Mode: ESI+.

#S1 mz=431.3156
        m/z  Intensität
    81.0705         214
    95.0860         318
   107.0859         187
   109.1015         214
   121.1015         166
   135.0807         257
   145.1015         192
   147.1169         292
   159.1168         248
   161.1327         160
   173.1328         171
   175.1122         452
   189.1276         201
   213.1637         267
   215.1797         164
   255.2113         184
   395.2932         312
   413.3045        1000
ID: The ion is C27H43O4+. Retention time: 5.4 min.

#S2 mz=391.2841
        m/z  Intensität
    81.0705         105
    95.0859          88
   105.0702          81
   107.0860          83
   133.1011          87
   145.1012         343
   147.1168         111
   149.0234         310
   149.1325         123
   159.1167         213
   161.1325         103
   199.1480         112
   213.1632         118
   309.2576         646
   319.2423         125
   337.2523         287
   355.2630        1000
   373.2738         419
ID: Putatively 12-Ketolithocholic acid (C24H38O4, [M+H]+): CC(CCC(=O)O)C1CCC2C3CCC4CC(O)CCC4(C)C3CC(=O)C12C. Retention time: 5.4 min.

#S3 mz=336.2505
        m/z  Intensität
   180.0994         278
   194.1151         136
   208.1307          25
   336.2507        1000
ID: The ion is C18H35NNaO3+. Another ion of the same compound would help confirm this. Retention time: 5.5 min.

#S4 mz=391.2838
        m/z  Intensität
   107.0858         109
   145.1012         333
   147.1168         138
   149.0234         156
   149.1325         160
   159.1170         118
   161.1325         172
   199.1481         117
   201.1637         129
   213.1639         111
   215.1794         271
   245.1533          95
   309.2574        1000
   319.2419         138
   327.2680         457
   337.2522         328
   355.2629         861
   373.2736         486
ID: Neutral formula C24H38O4 ([M+H]+); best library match 12-Ketolithocholic acid, SMILES CC(CCC(=O)O)C1CCC2C3CCC4CC(O)CCC4(C)C3CC(=O)C12C. Retention time: 5.5 min.

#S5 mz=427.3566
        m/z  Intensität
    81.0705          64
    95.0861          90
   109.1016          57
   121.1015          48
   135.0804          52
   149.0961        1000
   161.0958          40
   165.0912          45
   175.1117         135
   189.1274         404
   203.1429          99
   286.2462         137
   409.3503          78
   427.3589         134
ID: The ion is C29H47O2+. Retention time: 5.6 min.
Possible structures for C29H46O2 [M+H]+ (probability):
CC(C)=CCCC(C)=CCCC(C)CCCC1(C)CCc2c(C)c(O)c(C)c(C)c2O1 24%
CC(=CCCC1(C)CCc2c(C)cc(C)c(C)c2O1)CCC=C(C)CCCC(C)CO (in silico) 8%
not listed 68%

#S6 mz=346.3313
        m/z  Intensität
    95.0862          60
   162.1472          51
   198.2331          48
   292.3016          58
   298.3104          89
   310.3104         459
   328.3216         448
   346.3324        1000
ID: C20H44NO3+; most likely C20H43NO3 as [M+H]+. No structure assigned. Retention time: 5.6 min.

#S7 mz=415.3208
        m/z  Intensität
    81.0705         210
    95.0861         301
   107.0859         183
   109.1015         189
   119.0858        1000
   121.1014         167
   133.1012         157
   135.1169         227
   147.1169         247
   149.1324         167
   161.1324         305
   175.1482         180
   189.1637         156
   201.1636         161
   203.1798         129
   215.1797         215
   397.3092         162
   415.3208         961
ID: The ion is C27H43O3+. Retention time: 5.6 min.

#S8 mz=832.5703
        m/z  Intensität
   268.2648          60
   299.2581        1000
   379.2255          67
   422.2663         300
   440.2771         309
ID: Not annotated. Retention time: 5.8 min.

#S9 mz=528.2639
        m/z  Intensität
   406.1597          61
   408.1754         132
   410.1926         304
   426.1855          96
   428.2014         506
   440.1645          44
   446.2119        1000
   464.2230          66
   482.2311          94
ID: No confident match or formula. Retention time: 5.8 min.

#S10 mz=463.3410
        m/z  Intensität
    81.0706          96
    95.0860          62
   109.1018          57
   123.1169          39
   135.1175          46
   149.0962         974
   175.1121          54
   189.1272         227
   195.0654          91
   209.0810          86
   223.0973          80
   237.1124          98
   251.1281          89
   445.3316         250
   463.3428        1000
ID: Tentative composition C28H47O5+. Retention time: 5.8 min.

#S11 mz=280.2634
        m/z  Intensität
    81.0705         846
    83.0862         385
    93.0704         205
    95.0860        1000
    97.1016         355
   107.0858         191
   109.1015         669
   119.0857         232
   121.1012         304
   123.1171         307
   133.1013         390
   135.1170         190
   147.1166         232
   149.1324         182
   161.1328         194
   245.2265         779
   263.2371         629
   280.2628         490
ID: The ion is C18H34NO+. Class: Fatty Acyls. Retention time: 5.9 min.

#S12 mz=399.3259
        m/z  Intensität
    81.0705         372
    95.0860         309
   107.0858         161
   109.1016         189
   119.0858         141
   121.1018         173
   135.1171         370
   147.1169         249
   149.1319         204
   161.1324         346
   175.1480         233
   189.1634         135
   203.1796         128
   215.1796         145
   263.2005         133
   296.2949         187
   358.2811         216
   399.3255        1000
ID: The ion is C27H43O2+. Retention time: 5.9 min.

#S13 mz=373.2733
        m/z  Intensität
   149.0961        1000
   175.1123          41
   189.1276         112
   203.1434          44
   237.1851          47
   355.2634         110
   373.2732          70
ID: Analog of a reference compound (CC(C)C1=CC2=CCC3C(C)(C(=O)O)CCCC3(C)C2CC1=O); mass difference +56.0626, +C4H8. Likely C24H36O3, observed as [M+H]+. The scaffold is a hypothesis. Retention time: 5.9 min.

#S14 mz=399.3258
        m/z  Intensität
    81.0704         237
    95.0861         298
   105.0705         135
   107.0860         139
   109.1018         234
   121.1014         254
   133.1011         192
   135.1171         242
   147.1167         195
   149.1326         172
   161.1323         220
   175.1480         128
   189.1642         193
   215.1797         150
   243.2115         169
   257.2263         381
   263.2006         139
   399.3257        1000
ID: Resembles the [M+H-2H2O]+ spectrum of ChenoDeoxyCholic acid (CC(CCC(=O)O)C1CCC2C3C(O)CC4CC(O)CCC4(C)C3CCC12C, m/z 357.2788); the precursor differs by +C3H6. That gives C27H43O2+. The scaffold is a hypothesis. Retention time: 6.0 min.

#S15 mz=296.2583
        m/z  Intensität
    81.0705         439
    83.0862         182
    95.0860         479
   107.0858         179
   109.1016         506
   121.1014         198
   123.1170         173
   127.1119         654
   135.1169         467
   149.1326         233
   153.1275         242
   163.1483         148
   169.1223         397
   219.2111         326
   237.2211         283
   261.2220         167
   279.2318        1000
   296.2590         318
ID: The ion is C18H34NO2+. Retention time: 6.0 min.

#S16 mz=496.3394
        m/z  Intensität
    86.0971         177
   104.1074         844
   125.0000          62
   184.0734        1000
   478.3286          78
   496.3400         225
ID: Fragments are those of a lysophosphatidylcholine. Mass fits LPC 16:0, C24H50NO7P, as [M+H]+. Branching and the place of the chain on the backbone are not determined. Retention time: 6.1 min.

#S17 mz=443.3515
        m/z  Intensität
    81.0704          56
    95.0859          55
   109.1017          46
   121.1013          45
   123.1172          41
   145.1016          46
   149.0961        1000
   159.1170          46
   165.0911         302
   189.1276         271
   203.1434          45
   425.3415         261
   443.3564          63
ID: The ion is C29H47O3+. Retention time: 6.1 min.

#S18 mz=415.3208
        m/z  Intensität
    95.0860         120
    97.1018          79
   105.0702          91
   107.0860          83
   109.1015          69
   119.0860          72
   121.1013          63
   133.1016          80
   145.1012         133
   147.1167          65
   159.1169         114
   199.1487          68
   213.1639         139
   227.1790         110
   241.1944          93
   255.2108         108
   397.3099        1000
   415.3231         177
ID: [M+H-2H2O]+, C27H46O5, C12CC(O)C3(C)C(C(C)CCCC(C)C(=O)O)CCC3C1C(O)CC1CC(O)CCC12C, trihydroxycholestanoic acid [level 2] No standard was run, so an isomer is possible. Retention time: 6.1 min.

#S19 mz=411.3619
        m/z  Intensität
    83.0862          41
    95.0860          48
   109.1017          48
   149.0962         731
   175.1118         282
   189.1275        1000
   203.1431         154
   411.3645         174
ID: The ion is C29H47O+. Retention time: 6.1 min.

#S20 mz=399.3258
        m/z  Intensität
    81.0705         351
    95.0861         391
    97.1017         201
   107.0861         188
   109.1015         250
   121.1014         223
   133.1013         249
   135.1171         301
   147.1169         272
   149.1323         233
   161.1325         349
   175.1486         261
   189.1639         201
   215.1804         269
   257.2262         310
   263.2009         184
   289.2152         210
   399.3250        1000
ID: The ion is C27H43O2+. Class: Steroids and steroid derivatives. Possibly formed in the source. Retention time: 6.1 min.

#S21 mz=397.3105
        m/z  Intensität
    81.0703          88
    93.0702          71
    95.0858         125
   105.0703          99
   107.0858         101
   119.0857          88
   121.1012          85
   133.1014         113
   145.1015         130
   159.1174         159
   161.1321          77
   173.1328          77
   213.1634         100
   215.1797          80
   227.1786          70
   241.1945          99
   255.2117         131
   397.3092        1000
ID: The ion is C27H41O2+. Class: Steroids and steroid derivatives. Retention time: 6.2 min.

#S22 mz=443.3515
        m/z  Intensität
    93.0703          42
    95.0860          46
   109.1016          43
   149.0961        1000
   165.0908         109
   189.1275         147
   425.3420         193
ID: The ion is C29H47O3+. Retention time: 6.2 min.

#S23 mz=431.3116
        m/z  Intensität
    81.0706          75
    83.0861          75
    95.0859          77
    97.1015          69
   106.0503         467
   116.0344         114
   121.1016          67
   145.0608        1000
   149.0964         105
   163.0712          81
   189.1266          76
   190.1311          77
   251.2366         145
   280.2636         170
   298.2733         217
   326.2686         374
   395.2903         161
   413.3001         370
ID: C22H43N2O6+; most likely C22H42N2O6 as [M+H]+. No structure assigned. Class: Carboxylic acids and derivatives. Retention time: 6.2 min.
Possible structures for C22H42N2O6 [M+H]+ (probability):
N-3-hydroxy-13-methyl-hexadecanoyl glycyl-serine, CC(C)CCCCCCCCCCCC(O)CC(=O)NCC(=O)NC(CO)C(=O)O 30%
CCCCCCCCCCCCCCC(O)CC(=O)NCC(=O)NC(CO)C(=O)O (in silico) 3%
CCCC(C)CCCCCCCCCC(O)CC(=O)NCC(=O)NC(CO)C(=O)O 3%
not listed 64%

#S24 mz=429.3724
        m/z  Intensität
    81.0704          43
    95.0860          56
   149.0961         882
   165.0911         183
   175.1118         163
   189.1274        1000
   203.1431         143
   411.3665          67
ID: The ion is C29H49O2+. Retention time: 6.2 min.

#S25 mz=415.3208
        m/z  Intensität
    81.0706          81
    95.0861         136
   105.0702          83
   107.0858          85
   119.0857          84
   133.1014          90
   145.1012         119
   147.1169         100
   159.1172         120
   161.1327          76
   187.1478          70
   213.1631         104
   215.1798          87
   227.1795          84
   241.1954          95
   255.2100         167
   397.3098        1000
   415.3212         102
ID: The ion is C27H43O3+. Retention time: 6.2 min.

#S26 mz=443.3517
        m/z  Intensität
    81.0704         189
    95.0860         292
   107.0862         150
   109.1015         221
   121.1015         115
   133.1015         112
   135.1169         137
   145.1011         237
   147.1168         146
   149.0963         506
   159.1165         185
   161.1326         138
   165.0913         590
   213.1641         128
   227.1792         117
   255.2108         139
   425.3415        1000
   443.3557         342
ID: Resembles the [M+H-H2O]+ spectrum of 22R-hydroxycholesterol (LMST01010086) (CC(C)CCC(O)C(C)C1CCC2C3CC=C4CC(O)CCC4(C)C3CCC12C, m/z 385.3465); the precursor differs by +C2H2O2. Ion formula C29H47O3+. The scaffold is a hypothesis. Retention time: 6.3 min.

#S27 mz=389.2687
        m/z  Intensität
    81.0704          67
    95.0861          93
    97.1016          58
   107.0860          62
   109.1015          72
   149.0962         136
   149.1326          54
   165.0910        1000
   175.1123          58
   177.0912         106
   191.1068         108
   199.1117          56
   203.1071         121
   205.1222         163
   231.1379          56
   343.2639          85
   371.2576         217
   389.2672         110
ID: The ion is C24H37O4+. Retention time: 6.3 min.

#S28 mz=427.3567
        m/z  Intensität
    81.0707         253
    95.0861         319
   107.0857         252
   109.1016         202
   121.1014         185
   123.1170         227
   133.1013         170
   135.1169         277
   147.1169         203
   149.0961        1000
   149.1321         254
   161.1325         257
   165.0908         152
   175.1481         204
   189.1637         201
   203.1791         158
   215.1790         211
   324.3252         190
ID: No confident match or formula. Retention time: 6.3 min.

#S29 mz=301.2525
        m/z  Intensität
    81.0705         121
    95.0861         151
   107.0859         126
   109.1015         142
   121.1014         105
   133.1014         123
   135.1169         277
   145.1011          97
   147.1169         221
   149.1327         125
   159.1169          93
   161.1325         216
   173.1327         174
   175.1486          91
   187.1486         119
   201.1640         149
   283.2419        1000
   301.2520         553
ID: The ion is C21H33O+. Class: Steroids and steroid derivatives. Retention time: 6.4 min.

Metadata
Organism or sample type: Mus musculus
Mass spectrometer: Q Exactive
Run details: diet phase: returned to normal diet; extract: methanol-water (4:1); health: healthy; material: feces; time: day 96; method: C18 reverse phase, ESI positive, Q Exactive, microflow; treatment: iron-supplemented diet (0.6% Fe)
Project: 09182020 Mouse diet study microflow
MassIVE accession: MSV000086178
